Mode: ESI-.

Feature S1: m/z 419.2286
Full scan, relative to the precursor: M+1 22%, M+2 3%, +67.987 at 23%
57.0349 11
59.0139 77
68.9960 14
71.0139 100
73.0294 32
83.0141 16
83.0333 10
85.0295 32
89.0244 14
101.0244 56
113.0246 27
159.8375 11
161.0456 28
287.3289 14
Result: The ion is C20H35O9-. Class: Fatty Acyls. Confidence 1.00. Observed at 6.2 min. Energy setting: 60.
Fragment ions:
57.0349: C3H5O-
59.0139: C2H3O2-
71.0139: C3H3O2-
73.0294: C3H5O2-
83.0141: C4H3O2-
85.0295: C4H5O2-
89.0244: C3H5O3-
101.0244: C4H5O3-
113.0246: C5H5O3-
161.0456: C6H9O5-

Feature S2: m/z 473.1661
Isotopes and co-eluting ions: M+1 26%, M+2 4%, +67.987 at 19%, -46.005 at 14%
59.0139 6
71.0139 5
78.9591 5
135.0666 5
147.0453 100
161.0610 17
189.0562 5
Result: The ion is C21H29O12-. Class: Fatty Acyls. Confidence 0.97. Observed at 6.2 min. Energy setting: 60.
Fragment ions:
59.0139: C2H3O2-
71.0139: C3H3O2-
135.0666: C5H11O4-
147.0453: C9H7O2-
161.0610: C10H9O2-
189.0562: C11H9O3-

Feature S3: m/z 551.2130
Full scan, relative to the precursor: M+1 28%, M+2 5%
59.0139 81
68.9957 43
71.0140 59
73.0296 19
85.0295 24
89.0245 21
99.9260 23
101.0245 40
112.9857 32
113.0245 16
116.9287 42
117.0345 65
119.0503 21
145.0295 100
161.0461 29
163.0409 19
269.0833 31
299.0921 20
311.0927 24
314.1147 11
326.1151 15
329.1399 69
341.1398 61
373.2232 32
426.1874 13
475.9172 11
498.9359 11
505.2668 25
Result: The ion is C27H35O12-. Confidence 0.97. Observed at 6.2 min. Energy setting: 60.
Fragment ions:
59.0139: C2H3O2-
71.0140: C3H3O2-
73.0296: C3H5O2-
85.0295: C4H5O2-
89.0245: C3H5O3-
101.0245: C4H5O3-
113.0245: C5H5O3-
117.0345: C8H5O-
119.0503: C8H7O-
145.0295: C9H5O2-
161.0461: C6H9O5-
163.0409: C9H7O3-
299.0921: C17H15O5-
311.0927: C18H15O5-
329.1399: C19H21O5-
341.1398: C20H21O5-

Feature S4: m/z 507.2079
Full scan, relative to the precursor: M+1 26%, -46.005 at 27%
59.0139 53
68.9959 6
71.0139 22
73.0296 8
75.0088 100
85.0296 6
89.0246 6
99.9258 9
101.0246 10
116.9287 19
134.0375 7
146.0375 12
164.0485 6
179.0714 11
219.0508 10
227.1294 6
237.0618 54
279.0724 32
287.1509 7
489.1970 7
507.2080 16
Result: Best ion formula, uncertain: C22H35O13-. Confidence 0.63. Observed at 6.2 min. Energy setting: 60.
Fragment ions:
59.0139: C2H3O2-
71.0139: C3H3O2-
73.0296: C3H5O2-
75.0088: C2H3O3-
85.0296: C4H5O2-
89.0246: C3H5O3-
101.0246: C4H5O3-
146.0375: C9H6O2-•
179.0714: C10H11O3-
219.0508: C8H11O7-
227.1294: C12H19O4-
237.0618: C8H13O8-
279.0724: C10H15O9-
287.1509: C14H23O6-
489.1970: C22H33O12- (H2O lost)
507.2080: C22H35O13- precursor

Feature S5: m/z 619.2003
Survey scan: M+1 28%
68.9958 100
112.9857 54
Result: The ion is C28H36NaO14-. This ion alone may not settle the call. Confidence 0.95. Observed at 6.2 min. Energy setting: 60.
Fragment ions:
68.9958: CH2NaO2-
112.9857: C2H2NaO4-

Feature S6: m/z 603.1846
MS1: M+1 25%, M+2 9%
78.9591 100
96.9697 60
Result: Ion C26H36O14P-; neutral C26H37O14P, RDBE 9; structure open. Observed at 6.2 min. Energy setting: 60.
Fragment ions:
78.9591: O3P-
96.9697: H2O4P-

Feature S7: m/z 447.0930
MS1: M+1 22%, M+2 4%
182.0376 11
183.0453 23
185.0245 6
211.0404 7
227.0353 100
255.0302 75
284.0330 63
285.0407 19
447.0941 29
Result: Putatively Kaempferol-3-O-glucoside (C21H20O11, [M-H]-): O=c1c(OC2OC(CO)C(O)C(O)C2O)c(-c2ccc(O)cc2)oc2cc(O)cc(O)c12 Isomers are not excluded. Compound class: Phenylpropanoids and polyketides > Flavonoids. Observed at 6.2 min. Energy setting: 60.
Fragment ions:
183.0453: C12H7O2-
211.0404: C13H7O3-
227.0353: C13H7O4-
284.0330: C15H8O6-•
285.0407: C15H9O6-
447.0941: C21H19O11- precursor

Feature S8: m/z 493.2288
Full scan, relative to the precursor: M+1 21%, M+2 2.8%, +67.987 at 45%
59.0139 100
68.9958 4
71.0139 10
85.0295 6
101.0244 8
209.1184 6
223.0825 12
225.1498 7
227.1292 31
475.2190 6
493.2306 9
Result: The ion is C22H37O12-. Confidence 1.00. Observed at 6.2 min. Energy setting: 60.
Fragment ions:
59.0139: C2H3O2-
71.0139: C3H3O2-
85.0295: C4H5O2-
101.0244: C4H5O3-
209.1184: C12H17O3-
223.0825: C8H15O7-
225.1498: C13H21O3-
227.1292: C12H19O4-
475.2190: C22H35O11- (H2O lost)
493.2306: C22H37O12- precursor

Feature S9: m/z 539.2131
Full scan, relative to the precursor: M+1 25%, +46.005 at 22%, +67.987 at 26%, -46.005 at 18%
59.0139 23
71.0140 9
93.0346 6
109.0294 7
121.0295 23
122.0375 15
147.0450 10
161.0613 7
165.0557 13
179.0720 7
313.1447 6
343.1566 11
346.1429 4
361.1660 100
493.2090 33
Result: The ion is C26H35O12-. Confidence 1.00. Observed at 6.2 min. Energy setting: 60.
Fragment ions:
59.0139: C2H3O2-
71.0140: C3H3O2-
93.0346: C6H5O-
109.0294: C6H5O2-
121.0295: C7H5O2-
122.0375: C7H6O2-•
147.0450: C9H7O2-
161.0613: C10H9O2-
165.0557: C9H9O3-
179.0720: C10H11O3-
313.1447: C19H21O4-
361.1660: C20H25O6-
493.2090: C25H33O10- (CH2O2 lost)

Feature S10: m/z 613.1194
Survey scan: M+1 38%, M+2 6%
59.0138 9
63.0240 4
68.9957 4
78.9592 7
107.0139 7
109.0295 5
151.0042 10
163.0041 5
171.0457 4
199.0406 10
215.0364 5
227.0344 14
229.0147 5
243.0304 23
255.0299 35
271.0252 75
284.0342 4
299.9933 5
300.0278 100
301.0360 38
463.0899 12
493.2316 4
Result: C29H25O15-; most likely C29H26O15 as [M-H]-. No structure assigned. Class: Flavonoids. Confidence 0.97. Observed at 6.3 min. Energy setting: 60.
Chance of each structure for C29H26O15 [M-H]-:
COc1cc(C(=O)OCC2OC(Oc3c(-c4ccc(O)c(O)c4)oc4cc(O)cc(O)c4c3=O)C(O)C(O)C2O)ccc1O (in silico): 0.08
COc1cc(C(=O)OC2C(Oc3c(-c4ccc(O)c(O)c4)oc4cc(O)cc(O)c4c3=O)OC(CO)C(O)C2O)ccc1O (in silico): 0.03
something else: 0.89
Fragment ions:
59.0138: C2H3O2-
63.0240: C5H3-
109.0295: C6H5O2-
171.0457: C11H7O2-
199.0406: C12H7O3-
227.0344: C13H7O4-
243.0304: C13H7O5-
300.0278: C15H8O7-•
301.0360: C15H9O7-
463.0899: C21H19O12-

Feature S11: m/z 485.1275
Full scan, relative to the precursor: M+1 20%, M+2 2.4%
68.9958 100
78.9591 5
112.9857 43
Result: No confident match or formula. Observed at 6.3 min. Energy setting: 60.

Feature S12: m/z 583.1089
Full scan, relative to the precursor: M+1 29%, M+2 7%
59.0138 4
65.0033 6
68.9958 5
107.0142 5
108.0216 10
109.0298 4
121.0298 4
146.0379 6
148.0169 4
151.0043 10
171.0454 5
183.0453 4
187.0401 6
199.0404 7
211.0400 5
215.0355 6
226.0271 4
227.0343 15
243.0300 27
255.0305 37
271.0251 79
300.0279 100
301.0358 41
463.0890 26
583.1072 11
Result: C28H23O14-; most likely C28H24O14 as [M-H]-. No structure assigned. Class: Flavonoids. Confidence 0.97. Observed at 6.3 min. Energy setting: 60.
Chance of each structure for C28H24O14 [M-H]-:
quercetin 3-(6''-p-hydroxybenzoylgalactoside), O=C(OCC1OC(Oc2c(-c3ccc(O)c(O)c3)oc3cc(O)cc(O)c3c2=O)C(O)C(O)C1O)c1ccc(O)cc1: 0.14
O=C(OC1C(Oc2c(-c3ccc(O)c(O)c3)oc3cc(O)cc(O)c3c2=O)OC(CO)C(O)C1O)c1ccc(O)cc1 (in silico): 0.12
something else: 0.74
Fragment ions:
59.0138: C2H3O2-
65.0033: C4HO-
108.0216: C6H4O2-•
109.0298: C6H5O2-
121.0298: C7H5O2-
171.0454: C11H7O2-
183.0453: C12H7O2-
187.0401: C11H7O3-
199.0404: C12H7O3-
211.0400: C13H7O3-
215.0355: C12H7O4-
227.0343: C13H7O4-
243.0300: C13H7O5-
300.0279: C15H8O7-•
301.0358: C15H9O7-
463.0890: C21H19O12-
583.1072: C28H23O14- precursor

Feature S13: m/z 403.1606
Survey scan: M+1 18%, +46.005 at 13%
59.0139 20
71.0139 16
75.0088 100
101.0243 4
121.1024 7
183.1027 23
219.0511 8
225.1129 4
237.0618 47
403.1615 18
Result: C18H27O10-; most likely C18H28O10 as [M-H]-. No structure assigned. Confidence 0.97. Observed at 6.3 min. Energy setting: 60.
Fragment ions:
59.0139: C2H3O2-
71.0139: C3H3O2-
75.0088: C2H3O3-
101.0243: C4H5O3-
121.1024: C9H13-
183.1027: C10H15O3-
219.0511: C8H11O7-
225.1129: C12H17O4-
237.0618: C8H13O8-
403.1615: C18H27O10- precursor

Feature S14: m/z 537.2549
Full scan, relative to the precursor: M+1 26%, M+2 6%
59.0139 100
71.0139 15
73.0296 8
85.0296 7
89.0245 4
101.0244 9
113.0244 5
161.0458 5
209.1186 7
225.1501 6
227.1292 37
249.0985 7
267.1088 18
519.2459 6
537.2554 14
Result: The ion is C24H41O13-. Confidence 1.00. Observed at 6.3 min. Energy setting: 60.
Fragment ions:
59.0139: C2H3O2-
71.0139: C3H3O2-
73.0296: C3H5O2-
85.0296: C4H5O2-
89.0245: C3H5O3-
101.0244: C4H5O3-
113.0244: C5H5O3-
161.0458: C6H9O5-
209.1186: C12H17O3-
225.1501: C13H21O3-
227.1292: C12H19O4-
249.0985: C10H17O7-
267.1088: C10H19O8-
519.2459: C24H39O12- (H2O lost)
537.2554: C24H41O13- precursor

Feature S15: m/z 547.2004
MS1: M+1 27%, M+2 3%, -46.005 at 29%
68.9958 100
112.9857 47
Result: The ion is C22H36NaO14-. This ion alone may not settle the call. Confidence 0.94. Observed at 6.3 min. Energy setting: 60.
Fragment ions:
68.9958: CH2NaO2-
112.9857: C2H2NaO4-

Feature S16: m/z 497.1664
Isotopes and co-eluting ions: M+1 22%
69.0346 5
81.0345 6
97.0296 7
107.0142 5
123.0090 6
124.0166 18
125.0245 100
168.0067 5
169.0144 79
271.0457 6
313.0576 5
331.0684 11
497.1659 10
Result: cypellocarpin A, C23H30O12, [M-H]-, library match (level 2). SMILES CC(C)(O)C1CC=C(C(=O)OCC2OC(Oc3cc(C(=O)O)cc(O)c3O)C(O)C(O)C2O)CC1 Could also be Eucalmaidin B (CC(C)(O)C1CC=C(C(=O)OCC2OC(Oc3c(O)cc(C(=O)O)cc3O)C(O)C(O)C2O)CC1). (Phenylpropanoids and polyketides / Tannins). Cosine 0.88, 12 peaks. Observed at 6.3 min. Energy setting: 60.
Fragment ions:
69.0346: C4H5O-
81.0345: C5H5O-
97.0296: C5H5O2-
124.0166: C6H4O3-•
125.0245: C6H5O3-
169.0144: C7H5O5-
497.1659: C23H29O12- precursor

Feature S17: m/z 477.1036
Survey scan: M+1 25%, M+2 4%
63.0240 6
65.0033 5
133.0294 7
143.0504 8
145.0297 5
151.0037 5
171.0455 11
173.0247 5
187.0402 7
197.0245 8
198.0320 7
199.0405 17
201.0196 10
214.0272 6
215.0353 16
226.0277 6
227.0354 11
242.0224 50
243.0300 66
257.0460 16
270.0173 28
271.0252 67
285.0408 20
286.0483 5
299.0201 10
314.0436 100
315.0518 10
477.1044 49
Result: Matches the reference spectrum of Isorhamnetin-3-O-glucoside. Formula C22H22O12, ion [M-H]-, structure COc1cc(-c2oc3cc(O)cc(O)c3c(=O)c2OC2OC(CO)C(O)C(O)C2O)ccc1O. No standard was run, so an isomer is possible. Class: Phenylpropanoids and polyketides > Flavonoids. Observed at 6.3 min. Energy setting: 60.
Fragment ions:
133.0294: C8H5O2-
143.0504: C10H7O-
145.0297: C9H5O2-
171.0455: C11H7O2-
187.0402: C11H7O3-
199.0405: C12H7O3-
215.0353: C12H7O4-
227.0354: C13H7O4-
243.0300: C13H7O5-
257.0460: C14H9O5-
285.0408: C15H9O6-
314.0436: C16H10O7-•
315.0518: C16H11O7-
477.1044: C22H21O12- precursor

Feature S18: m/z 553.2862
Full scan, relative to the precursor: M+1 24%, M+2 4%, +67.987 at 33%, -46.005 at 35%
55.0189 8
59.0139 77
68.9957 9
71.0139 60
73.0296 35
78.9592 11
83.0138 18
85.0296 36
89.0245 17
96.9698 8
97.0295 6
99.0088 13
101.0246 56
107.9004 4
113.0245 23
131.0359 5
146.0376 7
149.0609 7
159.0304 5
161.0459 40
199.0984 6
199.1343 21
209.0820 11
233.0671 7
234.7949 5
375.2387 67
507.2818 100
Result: Level 3: related to the [M+HCOO]- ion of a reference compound, CC(O)C=CC1C(C)CC(OC2OC(COC3OCC(O)(CO)C3O)C(O)C(O)C2O)CC1(C)C, with +H2 (+2.0157 Da). (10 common, 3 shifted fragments) Ion C25H45O13-, neutral C24H44O11. Treat the relationship as a lead only. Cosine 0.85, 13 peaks. Observed at 6.3 min. Energy setting: 60.
Fragment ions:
55.0189: C3H3O-
59.0139: C2H3O2-
71.0139: C3H3O2-
73.0296: C3H5O2-
83.0138: C4H3O2-
85.0296: C4H5O2-
89.0245: C3H5O3-
97.0295: C5H5O2-
99.0088: C4H3O3-
101.0246: C4H5O3-
113.0245: C5H5O3-
375.2387: C19H35O7-
507.2818: C24H43O11- (CH2O2 lost)

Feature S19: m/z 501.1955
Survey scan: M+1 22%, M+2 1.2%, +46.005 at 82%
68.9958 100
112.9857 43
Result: No confident match or formula. Observed at 6.3 min. Energy setting: 60.

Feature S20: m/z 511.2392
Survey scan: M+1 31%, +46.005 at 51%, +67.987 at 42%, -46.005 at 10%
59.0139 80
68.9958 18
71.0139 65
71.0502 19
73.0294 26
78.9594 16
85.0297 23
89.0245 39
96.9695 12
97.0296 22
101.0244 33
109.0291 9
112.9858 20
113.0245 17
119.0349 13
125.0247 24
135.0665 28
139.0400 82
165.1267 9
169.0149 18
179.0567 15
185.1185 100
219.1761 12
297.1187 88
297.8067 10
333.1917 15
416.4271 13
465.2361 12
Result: The ion is C22H39O13-. Confidence 1.00. Observed at 6.3 min. Energy setting: 60.
Fragment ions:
59.0139: C2H3O2-
71.0139: C3H3O2-
71.0502: C4H7O-
73.0294: C3H5O2-
85.0297: C4H5O2-
89.0245: C3H5O3-
97.0296: C5H5O2-
101.0244: C4H5O3-
109.0291: C6H5O2-
113.0245: C5H5O3-
119.0349: C4H7O4-
125.0247: C6H5O3-
135.0665: C5H11O4-
139.0400: C7H7O3-
169.0149: C7H5O5-
179.0567: C6H11O6-
185.1185: C10H17O3-
219.1761: C15H23O-
297.1187: C11H21O9-
333.1917: C16H29O7-

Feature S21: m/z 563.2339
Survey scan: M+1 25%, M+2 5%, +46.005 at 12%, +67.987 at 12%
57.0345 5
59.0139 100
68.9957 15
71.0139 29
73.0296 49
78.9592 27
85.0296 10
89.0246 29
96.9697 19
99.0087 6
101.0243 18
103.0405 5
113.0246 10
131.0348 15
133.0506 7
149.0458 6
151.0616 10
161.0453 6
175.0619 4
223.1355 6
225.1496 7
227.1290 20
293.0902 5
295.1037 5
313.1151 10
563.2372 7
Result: The ion is C25H39O14-. Confidence 0.98. Observed at 6.3 min. Energy setting: 60.
Fragment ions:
57.0345: C3H5O-
59.0139: C2H3O2-
71.0139: C3H3O2-
73.0296: C3H5O2-
85.0296: C4H5O2-
89.0246: C3H5O3-
99.0087: C4H3O3-
101.0243: C4H5O3-
103.0405: C4H7O3-
113.0246: C5H5O3-
131.0348: C5H7O4-
133.0506: C5H9O4-
149.0458: C5H9O5-
151.0616: C5H11O5-
161.0453: C6H9O5-
175.0619: C7H11O5-
225.1496: C13H21O3-
227.1290: C12H19O4-
295.1037: C11H19O9-
313.1151: C11H21O10-
563.2372: C25H39O14- precursor

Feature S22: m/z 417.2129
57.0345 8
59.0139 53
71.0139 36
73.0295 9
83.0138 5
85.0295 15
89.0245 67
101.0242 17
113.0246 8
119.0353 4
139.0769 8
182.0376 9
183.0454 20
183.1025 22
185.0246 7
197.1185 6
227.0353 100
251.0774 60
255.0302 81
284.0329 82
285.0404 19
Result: The ion is C20H33O9-. Confidence 0.99. Observed at 6.3 min. Energy setting: 60.
Fragment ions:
57.0345: C3H5O-
59.0139: C2H3O2-
71.0139: C3H3O2-
73.0295: C3H5O2-
83.0138: C4H3O2-
85.0295: C4H5O2-
89.0245: C3H5O3-
101.0242: C4H5O3-
113.0246: C5H5O3-
119.0353: C4H7O4-
139.0769: C8H11O2-
183.0454: C12H7O2-
183.1025: C10H15O3-
197.1185: C11H17O3-
227.0353: C13H7O4-
251.0774: C9H15O8-

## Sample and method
Source: Quercus ilex
Mass spectrometer: Thermo Q Exactive Orbitrap
Material: leaf
Time: day 12
Method: negative mode
Treatment: control (watered, not inoculated)
Sample: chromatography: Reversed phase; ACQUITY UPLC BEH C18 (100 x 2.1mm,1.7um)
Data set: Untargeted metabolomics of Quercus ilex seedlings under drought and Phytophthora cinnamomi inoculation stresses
